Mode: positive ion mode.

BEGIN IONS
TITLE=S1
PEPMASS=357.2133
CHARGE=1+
70.0652 100 C4H8N+
72.0809 32 C4H10N+
84.0808 19 C5H10N+
86.0964 18 C5H12N+
141.1022 38 C7H13N2O+
169.0972 54 C8H13N2O2+
169.1335 21 C9H17N2O+
183.1492 41 C10H19N2O+
197.1283 21 C10H17N2O2+
244.1291 61 C10H18N3O4+
END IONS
C16H29N4O5+; most likely C16H28N4O5 as [M+H]+. No structure assigned. Class: Polypeptides. Retention time: 138 s.
Ranked candidates for C16H28N4O5 [M+H]+: 0.18 CC(NC(=O)C(C)NC(=O)C1CCCN1C(=O)C(N)C(C)C)C(=O)O (in silico); 0.82 not listed

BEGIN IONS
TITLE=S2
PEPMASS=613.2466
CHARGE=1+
74.0601 17 C3H8NO+
120.0808 100 C8H10N+
159.0765 22 C6H11N2O3+
175.0714 25 C6H11N2O4+
193.0819 23 C6H13N2O5+
232.0929 15 C8H14N3O5+
235.1076 28 C12H15N2O3+
246.1081 17 C9H16N3O5+
263.1025 53 C13H15N2O4+
333.1399 13
END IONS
C25H37N6O12+; most likely C25H36N6O12 as [M+H]+. No structure assigned. Class: Polypeptides. Retention time: 140 s.
Ranked candidates for C25H36N6O12 [M+H]+: 0.15 CC(O)C(NC(=O)C(CC(=O)O)NC(=O)C(N)Cc1ccccc1)C(=O)NCC(=O)NC(CO)C(=O)NC(CO)C(=O)O (in silico); 0.85 not listed

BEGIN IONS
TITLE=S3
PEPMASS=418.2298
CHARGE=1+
70.0652 22 C4H8N+
72.0808 14 C4H10N+
74.0601 12 C3H8NO+
86.0964 51 C5H12N+
87.0554 18 C3H7N2O+
170.0447 23 C7H8NO4+
187.0713 42 C7H11N2O4+
187.1441 100 C9H19N2O2+
204.0979 24 C7H14N3O4+
215.1386 15 C10H19N2O3+
END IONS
C17H32N5O7+; most likely C17H31N5O7 as [M+H]+. No structure assigned. Class: Polypeptides. Retention time: 140 s.
Ranked candidates for C17H31N5O7 [M+H]+: 0.10 CC(C)CC(NC(=O)C(N)C(C)O)C(=O)NC(CC(N)=O)C(=O)NC(C)C(=O)O (in silico); 0.04 CCC(C)C(NC(=O)C(N)C(C)O)C(=O)NC(CC(N)=O)C(=O)NC(C)C(=O)O (in silico); 0.86 not listed

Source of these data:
Organism listed for the study: Mammalia
Acquired on: Q Exactive
Extract: 50% methanol
Method: LC-MS/MS, Q Exactive, DDA
Material: in vitro digested food
Dataset: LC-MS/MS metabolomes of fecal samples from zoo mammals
